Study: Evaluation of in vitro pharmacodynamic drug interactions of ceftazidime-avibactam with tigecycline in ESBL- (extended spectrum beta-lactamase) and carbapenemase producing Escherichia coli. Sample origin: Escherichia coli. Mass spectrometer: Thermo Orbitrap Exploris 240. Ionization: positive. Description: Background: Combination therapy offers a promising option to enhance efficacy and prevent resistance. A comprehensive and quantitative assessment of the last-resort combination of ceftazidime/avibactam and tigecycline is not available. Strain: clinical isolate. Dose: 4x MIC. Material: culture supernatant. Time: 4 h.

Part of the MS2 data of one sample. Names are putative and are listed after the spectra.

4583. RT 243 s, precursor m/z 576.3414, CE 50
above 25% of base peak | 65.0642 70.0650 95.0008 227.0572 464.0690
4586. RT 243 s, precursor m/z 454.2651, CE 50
above 25% of base peak | 70.0651 [C4H8N+]
5-25% | 86.0965 [C5H12N+] 127.0866 [C6H11N2O+] 155.0822 [C7H11N2O2+] 183.1489 [C10H19N2O+] 187.1082 [C8H15N2O3+] 244.1293 [C10H18N3O4+]
below 5% | 65.9685 74.0598 93.9023 190.7900 231.8006 314.3027 323.7704 327.9058 337.8054
4647. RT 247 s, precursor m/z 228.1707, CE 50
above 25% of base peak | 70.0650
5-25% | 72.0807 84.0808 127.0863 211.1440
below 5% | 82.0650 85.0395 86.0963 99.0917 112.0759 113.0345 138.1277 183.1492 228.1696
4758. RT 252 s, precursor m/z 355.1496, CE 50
above 25% of base peak | 70.0651 [C4H8N+] 97.0284 [C5H5O2+] 166.0861 [C9H12NO2+] 210.0760 [C10H12NO4+]
5-25% | 68.0494 [C4H6N+] 69.0334 [C4H5O+] 71.0493 [C4H7O+] 72.0808 [C4H10N+] 85.0288 [C4H5O2+] 113.0235 [C5H5O3+] 120.0810 [C8H10N+] 122.0967 [C8H12N+] 138.0910 [C8H12NO+] 148.0755 [C9H10NO+] 164.0703 [C9H10NO2+] 165.0780 311.1585
below 5% | 265.1524 274.8213
4808. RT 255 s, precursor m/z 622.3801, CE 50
above 25% of base peak | 70.0650 [C4H8N+] 229.1544 [C11H21N2O3+]
5-25% | 72.0807 [C4H10N+] 86.0964 [C5H12N+] 185.1645 [C10H21N2O+]
below 5% | 84.9857 136.0757 176.8783 182.0806
5008. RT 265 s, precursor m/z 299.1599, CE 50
above 25% of base peak | 96.0808 [C6H10N+] 124.0753 [C7H10NO+] 140.0706 [C7H10NO2+] 168.0657 [C8H10NO3+]
5-25% | 55.0543 [C4H7+] 69.0697 [C5H9+] 70.0650 [C4H8N+] 71.0492 [C4H7O+] 84.0810 [C5H10N+] 86.0964 [C5H12N+] 94.0654 [C6H8N+] 112.0755 [C6H10NO+] 112.1125 [C7H14N+] 140.1434 [C9H18N+] 255.1709 [C13H23N2O3+ (loss of CO2)]
below 5% | 87.8720
5277. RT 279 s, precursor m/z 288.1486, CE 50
above 25% of base peak | 163.0865 [C9H11N2O+] 181.0972 [C9H13N2O2+] 229.1006 [C10H17N2O2S+ (loss of CH5N3)] 288.1483 [C11H22N5O2S+ (precursor)]
5-25% | 56.0496 [C3H6N+] 60.0555 70.0651 [C4H8N+] 71.0492 [C4H7O+] 72.0808 [C4H10N+] 86.0598 [C4H8NO+] 86.0965 [C5H12N+] 98.0598 [C5H8NO+] 111.0554 [C5H7N2O+] 125.0707 [C6H9N2O+] 135.0918 [C8H11N2+] 153.0660 [C7H9N2O2+] 153.1019 [C8H13N2O+] 201.1057 [C9H17N2OS+ (loss of C2H5N3O)] 228.1170 [C10H18N3OS+ (loss of CH4N2O)] 271.1225 [C11H19N4O2S+ (loss of NH3)]
below 5% | 61.0107 [C2H5S+] 65.0663 84.0443 [C4H6NO+] 97.0765 [C5H9N2+] 129.1028 180.1133 200.9613 214.9459
5318. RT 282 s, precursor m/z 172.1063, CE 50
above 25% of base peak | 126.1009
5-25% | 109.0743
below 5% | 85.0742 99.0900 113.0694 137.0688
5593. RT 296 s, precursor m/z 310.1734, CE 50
above 25% of base peak | 197.0896 [C7H14N2NaO3+] 211.1056 [C8H16N2NaO3+ (loss of C5H9NO)] 310.1728 [C13H25N3NaO4+ (precursor)]
5-25% | 50.0104 98.0217 [C2H5NNaO2+] 234.1412
5630. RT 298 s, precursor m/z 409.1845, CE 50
above 25% of base peak | 86.0964 [C5H12N+] 120.0806 [C8H10N+] 121.0844
5-25% | 87.0997 409.1836 [C17H30KN4O5+ (precursor)]
5682. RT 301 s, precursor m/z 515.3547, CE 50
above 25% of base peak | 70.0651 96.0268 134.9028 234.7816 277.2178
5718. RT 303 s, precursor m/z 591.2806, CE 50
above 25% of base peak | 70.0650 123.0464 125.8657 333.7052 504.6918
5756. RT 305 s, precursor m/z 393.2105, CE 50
above 25% of base peak | 195.0737 [C7H12N2NaO3+] 294.1420 [C12H21N3NaO4+ (loss of C5H9NO)] 393.2087 [C17H30N4NaO5+ (precursor)]
5-25% | 70.0654 [C4H8N+] 97.8888 172.8454
5943. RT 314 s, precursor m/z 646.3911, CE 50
above 25% of base peak | 70.0651 [C4H8N+] 127.0867 [C6H11N2O+] 141.8566 155.0813 [C7H11N2O2+] 276.1717 [C17H24O3+•] 321.3246
6149. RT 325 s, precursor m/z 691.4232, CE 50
above 25% of base peak | 86.0965 [C5H12N+] 94.9320 328.1170 [C18H18NO5+] 374.1210 [C26H15FN2+•]
5-25% | 86.0471 197.1281 [C10H17N2O2+] 215.1386 [C10H19N2O3+] 682.8611
6747. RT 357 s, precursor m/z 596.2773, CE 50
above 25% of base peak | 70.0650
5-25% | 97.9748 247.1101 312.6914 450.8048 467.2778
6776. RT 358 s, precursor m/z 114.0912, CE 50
above 25% of base peak | 55.0541 [C4H7+ (loss of C2H5NO)] 72.0443 [C3H6NO+ (loss of C3H6)] 72.0807 [C4H10N+ (loss of C2H2O)] 114.0912 [C6H12NO+ (precursor)]
5-25% | 43.0178 [C2H3O+ (loss of C4H9N)] 44.0494 [C2H6N+ (loss of C4H6O)] 60.0443 [C2H6NO+ (loss of C4H6)]
6976. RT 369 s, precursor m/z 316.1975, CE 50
above 25% of base peak | 70.0650 [C4H8N+] 72.0806 [C4H10N+]
5-25% | 55.0542 [C4H7+] 60.0557 69.0699 [C5H9+] 71.0492 [C4H7O+] 84.0809 [C5H10N+] 86.0963 [C5H12N+] 98.0965 [C6H12N+] 112.0873 [C5H10N3+] 115.0870 [C5H11N2O+] 116.0706 [C5H10NO2+] 142.1228 [C8H16NO+] 158.0926 [C6H12N3O2+] 173.1286 [C8H17N2O2+] 175.1191 [C6H15N4O2+] 203.1142 [C7H15N4O3+] 316.1999 [C13H26N5O4+ (precursor)]
below 5% | 56.9083

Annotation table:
4583 (576.3414): No annotation.
4586 (454.2651): C21H36N5O6+; most likely C21H35N5O6 as [M+H]+. No structure assigned. Likely class: Polypeptides.
4647 (228.1707): Unassigned.
4758 (355.1496): C16H23N2O7+; most likely C16H22N2O7 as [M+H]+. No structure assigned. Likely class: Carboxylic acids and derivatives.
4808 (622.3801): Formula C31H51N5O8 ([M+H]+), rings plus double bonds: 9. No structure assigned.
5008 (299.1599): C14H23N2O5+; most likely C14H22N2O5 as [M+H]+. No structure assigned.
5277 (288.1486): C11H22N5O2S+; most likely C11H21N5O2S as [M+H]+. No structure assigned.
Ranked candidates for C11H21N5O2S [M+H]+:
- CSCCC1NC(=O)C(CCCNC(=N)N)NC1=O (in silico) (22%)
- none of these (78%)
5318 (172.1063): Unknown.
5593 (310.1734): Composition C13H25N3NaO4+; not identified further.
5630 (409.1845): C17H30KN4O5+; most likely C17H30N4O5 as [M+K]+. No structure assigned. Another ion of the same compound would help confirm this.
5682 (515.3547): Unknown.
5718 (591.2806): Unknown.
5756 (393.2105): C17H30N4NaO5+; most likely C17H30N4O5 as [M+Na]+. No structure assigned.
Ranked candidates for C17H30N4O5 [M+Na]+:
- CC(C)C(NC(=O)C(NC(=O)C1CCCN1C(=O)CN)C(C)C)C(=O)O (in silico) (6%)
- CC(C)C(NC(=O)C(NC(=O)CNC(=O)C1CCCN1)C(C)C)C(=O)O (in silico) (6%)
- CC(C)C(N)C(=O)N1CCCC1C(=O)NCC(=O)NC(C(=O)O)C(C)C (6%)
- none of these (82%)
5943 (646.3911): Composition C32H52N7O7+; not identified further.
6149 (691.4232): Level 4: C40H55FN4O5 | [M+H]+.
6747 (596.2773): Unknown.
6776 (114.0912): Composition C6H12NO+; not identified further.
6976 (316.1975): C13H26N5O4+; most likely C13H25N5O4 as [M+H]+. No structure assigned. Likely class: Carboxylic acids and derivatives.
